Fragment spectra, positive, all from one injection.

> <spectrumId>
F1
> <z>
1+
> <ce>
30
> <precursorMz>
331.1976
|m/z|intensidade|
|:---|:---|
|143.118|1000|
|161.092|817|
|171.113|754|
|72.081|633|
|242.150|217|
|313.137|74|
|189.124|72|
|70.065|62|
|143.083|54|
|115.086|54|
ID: Assigned ions: 171.113 C8H15N2O2+, 161.092 C6H13N2O3+, 143.118 C7H15N2O+. Likely formula C14H26N4O5 ([M+H]+, ion C14H27N4O5+). (p = 0.98). RT = 398 s.
Candidates for C14H26N4O5 [M+H]+, with the chance of each: CC(N)C(=O)NC(C(=O)NC(C)C(=O)NC(C)C(=O)O)C(C)C (in silico) (0.20) | CC(NC(=O)C(C)NC(=O)C(C)NC(=O)C(N)C(C)C)C(=O)O (in silico) (0.03) | something else (0.77)

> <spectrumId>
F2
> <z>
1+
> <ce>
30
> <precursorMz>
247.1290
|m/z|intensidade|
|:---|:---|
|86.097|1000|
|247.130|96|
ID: Likely formula C10H18N2O5 ([M+H]+, ion C10H19N2O5+). (p = 0.94). RT = 398 s.
Candidates for C10H18N2O5 [M+H]+, with the chance of each: Ile-Asp, CCC(C)C(N)C(=O)NC(CC(=O)O)C(=O)O (0.14) | Leu-Asp, CC(C)CC(N)C(=O)NC(CC(=O)O)C(=O)O (0.12) | Asp-Ile, CCC(C)C(NC(=O)C(N)CC(=O)O)C(=O)O (0.03) | something else (0.71)

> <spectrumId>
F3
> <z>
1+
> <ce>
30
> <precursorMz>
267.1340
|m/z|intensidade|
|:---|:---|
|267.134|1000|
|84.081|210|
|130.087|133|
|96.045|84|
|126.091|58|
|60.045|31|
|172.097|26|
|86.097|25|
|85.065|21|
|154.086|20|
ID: Likely formula C13H18N2O4 ([M+H]+, ion C13H19N2O4+). (p = 0.73). RT = 399 s.
Candidates for C13H18N2O4 [M+H]+, with the chance of each: CC(=O)NC(CCCCn1ccc(=O)cc1)C(=O)O (in silico) (0.12) | CC(=O)NC(CCCC[n+]1cccc(O)c1)C(=O)[O-] (in silico) (0.03) | something else (0.85)

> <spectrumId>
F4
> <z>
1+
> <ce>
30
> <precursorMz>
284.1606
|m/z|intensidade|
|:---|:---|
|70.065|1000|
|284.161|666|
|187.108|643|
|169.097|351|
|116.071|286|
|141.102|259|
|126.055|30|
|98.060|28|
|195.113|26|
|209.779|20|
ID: Composition C13H22N3O4+; not identified further. (p = 1.00). RT = 400 s

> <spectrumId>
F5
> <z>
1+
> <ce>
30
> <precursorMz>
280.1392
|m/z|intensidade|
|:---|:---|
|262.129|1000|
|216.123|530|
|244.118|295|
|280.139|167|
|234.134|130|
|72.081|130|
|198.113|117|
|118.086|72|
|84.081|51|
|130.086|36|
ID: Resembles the [M+H]+ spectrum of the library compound (CC(C)CC(NC(C=O)C(O)C(O)C(O)CO)C(=O)O, m/z 294.1547); the precursor differs by -CH2. Likely C11H21NO7, observed as [M+H]+. Reads as one CH2 fewer (demethylated form or lower homolog). The formula is firmer than the structure. RT = 402 s

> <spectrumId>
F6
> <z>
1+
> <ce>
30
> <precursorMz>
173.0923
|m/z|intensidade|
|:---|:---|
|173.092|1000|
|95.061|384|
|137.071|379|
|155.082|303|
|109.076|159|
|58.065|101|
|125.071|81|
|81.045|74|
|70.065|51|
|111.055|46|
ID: Composition C7H13N2O3+; not identified further. (p = 1.00). RT = 402 s

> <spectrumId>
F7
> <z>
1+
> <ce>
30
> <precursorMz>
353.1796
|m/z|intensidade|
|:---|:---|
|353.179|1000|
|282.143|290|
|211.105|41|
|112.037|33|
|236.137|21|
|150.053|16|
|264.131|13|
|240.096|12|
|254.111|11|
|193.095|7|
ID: Fragment formulas: 282.143 C11H21N3NaO4+, 264.131 C11H19N3NaO3+, 236.137 C10H19N3NaO2+, 211.105 C8H16N2NaO3+, 150.053 C6H9NNaO2+, 112.037 C3H7NNaO2+. Likely formula C14H26N4O5 ([M+Na]+, ion C14H26N4NaO5+). (p = 0.97). RT = 403 s.
Candidates for C14H26N4O5 [M+Na]+, with the chance of each: CC(NC(=O)C(C)NC(=O)C(C)NC(=O)C(N)C(C)C)C(=O)O (in silico) (0.05) | CC(N)C(=O)NC(C(=O)NC(C)C(=O)NC(C)C(=O)O)C(C)C (in silico) (0.05) | something else (0.90)

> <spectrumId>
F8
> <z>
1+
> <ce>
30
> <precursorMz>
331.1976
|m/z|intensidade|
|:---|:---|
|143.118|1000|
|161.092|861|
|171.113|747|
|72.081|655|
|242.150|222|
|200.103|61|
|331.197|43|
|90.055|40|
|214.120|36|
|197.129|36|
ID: Fragments: 171.113 C8H15N2O2+, 161.092 C6H13N2O3+, 143.118 C7H15N2O+. Likely formula C14H26N4O5 ([M+H]+, ion C14H27N4O5+). (p = 0.99). RT = 403 s.
Candidates for C14H26N4O5 [M+H]+, with the chance of each: CC(N)C(=O)NC(C(=O)NC(C)C(=O)NC(C)C(=O)O)C(C)C (in silico) (0.20) | CC(NC(=O)C(C)NC(=O)C(C)NC(=O)C(N)C(C)C)C(=O)O (in silico) (0.03) | something else (0.77)

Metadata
MS platform: Thermo Q Exactive HF hybrid Orbitrap
Sample metadata: run type: pooled QC; chromatography: HILIC; XBridge BEH Amide (100 x 2.1mm,2.5um); material: Feces
Study: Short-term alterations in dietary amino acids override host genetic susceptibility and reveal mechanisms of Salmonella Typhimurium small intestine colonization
